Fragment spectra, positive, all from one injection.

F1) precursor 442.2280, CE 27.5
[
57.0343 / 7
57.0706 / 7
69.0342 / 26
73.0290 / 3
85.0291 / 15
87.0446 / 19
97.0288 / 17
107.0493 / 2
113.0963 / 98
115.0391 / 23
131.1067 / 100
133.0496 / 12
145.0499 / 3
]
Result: Likely formula C18H32O11 ([M+NH4]+, ion C18H36NO11+). Confidence 0.97.
Assigned peaks: m/z 57.0343 C3H5O+; m/z 57.0706 C4H9+; m/z 69.0342 C4H5O+; m/z 85.0291 C4H5O2+; m/z 87.0446 C4H7O2+; m/z 97.0288 C5H5O2+; m/z 113.0963 C7H13O+; m/z 115.0391 C5H7O3+; m/z 131.1067 C7H15O2+; m/z 133.0496 C5H9O4+
Chance of each structure for C18H32O11 [M+NH4]+: 12% CCC(=O)CCC(C)OC1OC(COC2OCC(O)C(O)C2O)C(O)C(O)C1O (in silico); 88% other

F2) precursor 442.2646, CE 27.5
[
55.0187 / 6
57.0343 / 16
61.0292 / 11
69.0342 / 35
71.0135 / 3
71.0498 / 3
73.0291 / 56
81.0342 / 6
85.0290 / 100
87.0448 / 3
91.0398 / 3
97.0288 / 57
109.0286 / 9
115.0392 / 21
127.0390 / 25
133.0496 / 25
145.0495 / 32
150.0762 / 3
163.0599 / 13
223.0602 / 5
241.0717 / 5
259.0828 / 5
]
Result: [M+NH4]+, C19H36O10, C1(OCC2OC(OCCCCCCCC)C(O)C(O)C2O)OCC(O)C(O)C1O, 2-octoxy-6-[[(2S,3R,4S,5R)-3,4,5-trihydroxyoxan-2-yl]oxymethyl]oxane-3,4,5-triol [level 2] A positional isomer or stereoisomer could give the same spectrum. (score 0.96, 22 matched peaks).
Assigned peaks: m/z 55.0187 C3H3O+; m/z 57.0343 C3H5O+; m/z 61.0292 C2H5O2+; m/z 69.0342 C4H5O+; m/z 71.0498 C4H7O+; m/z 73.0291 C3H5O2+; m/z 81.0342 C5H5O+; m/z 85.0290 C4H5O2+; m/z 87.0448 C4H7O2+; m/z 91.0398 C3H7O3+; m/z 97.0288 C5H5O2+; m/z 109.0286 C6H5O2+; m/z 115.0392 C5H7O3+; m/z 127.0390 C6H7O3+; m/z 133.0496 C5H9O4+; m/z 145.0495 C6H9O4+; m/z 150.0762 C5H12NO4+; m/z 163.0599 C6H11O5+; m/z 223.0602 C11H11O5+; m/z 241.0717 C11H13O6+

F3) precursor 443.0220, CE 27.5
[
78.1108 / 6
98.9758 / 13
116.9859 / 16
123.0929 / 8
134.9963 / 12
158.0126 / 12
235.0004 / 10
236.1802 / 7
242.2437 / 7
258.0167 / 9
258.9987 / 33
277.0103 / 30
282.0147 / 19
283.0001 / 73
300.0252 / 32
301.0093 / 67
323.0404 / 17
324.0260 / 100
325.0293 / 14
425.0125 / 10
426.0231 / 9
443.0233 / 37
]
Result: Best formula C14H6ClF3N8O4 as [M+H]+; not identified further.
Assigned peaks: m/z 283.0001 C11H3ClF3N4+; m/z 324.0260 C13H6ClF3N5+; m/z 425.0125 C14H5ClF3N8O3+ (loss of H2O); m/z 443.0233 C14H7ClF3N8O4+ precursor

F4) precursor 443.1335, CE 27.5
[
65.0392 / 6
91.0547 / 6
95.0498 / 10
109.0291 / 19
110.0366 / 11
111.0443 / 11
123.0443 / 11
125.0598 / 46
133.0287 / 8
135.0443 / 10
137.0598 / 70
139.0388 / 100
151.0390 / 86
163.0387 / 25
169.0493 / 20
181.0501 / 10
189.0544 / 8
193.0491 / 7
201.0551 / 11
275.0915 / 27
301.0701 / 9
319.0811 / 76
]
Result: Likely formula C23H22O9 ([M+H]+, ion C23H23O9+). Confidence 0.99.
Assigned peaks: m/z 65.0392 C5H5+; m/z 91.0547 C7H7+; m/z 95.0498 C6H7O+; m/z 109.0291 C6H5O2+; m/z 110.0366 C6H6O2+•; m/z 111.0443 C6H7O2+; m/z 123.0443 C7H7O2+; m/z 125.0598 C7H9O2+; m/z 133.0287 C8H5O2+; m/z 135.0443 C8H7O2+; m/z 137.0598 C8H9O2+; m/z 139.0388 C7H7O3+; m/z 151.0390 C8H7O3+; m/z 163.0387 C9H7O3+; m/z 169.0493 C8H9O4+; m/z 181.0501 C9H9O4+; m/z 189.0544 C11H9O3+; m/z 193.0491 C10H9O4+; m/z 201.0551 C12H9O3+; m/z 275.0915 C15H15O5+; m/z 301.0701 C16H13O6+; m/z 319.0811 C16H15O7+

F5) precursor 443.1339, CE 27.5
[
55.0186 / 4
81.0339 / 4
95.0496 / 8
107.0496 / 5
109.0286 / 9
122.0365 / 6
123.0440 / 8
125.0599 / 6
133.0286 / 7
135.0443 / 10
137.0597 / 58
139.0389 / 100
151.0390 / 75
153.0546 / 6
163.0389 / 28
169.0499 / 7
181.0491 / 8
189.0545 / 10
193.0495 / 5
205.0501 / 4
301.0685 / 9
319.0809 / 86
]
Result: Likely formula C23H22O9 ([M+H]+, ion C23H23O9+). Confidence 0.99.
Assigned peaks: m/z 55.0186 C3H3O+; m/z 81.0339 C5H5O+; m/z 95.0496 C6H7O+; m/z 107.0496 C7H7O+; m/z 109.0286 C6H5O2+; m/z 123.0440 C7H7O2+; m/z 125.0599 C7H9O2+; m/z 133.0286 C8H5O2+; m/z 135.0443 C8H7O2+; m/z 137.0597 C8H9O2+; m/z 139.0389 C7H7O3+; m/z 151.0390 C8H7O3+; m/z 153.0546 C8H9O3+; m/z 163.0389 C9H7O3+; m/z 169.0499 C8H9O4+; m/z 181.0491 C9H9O4+; m/z 189.0545 C11H9O3+; m/z 193.0495 C10H9O4+; m/z 205.0501 C11H9O4+; m/z 319.0809 C16H15O7+

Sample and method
Organism listed for the study: Ginkgo biloba
Instrument: Q Exactive
Data set: Reference metabolome of Ginkgo biloba, several tissues, redundant spectra removed
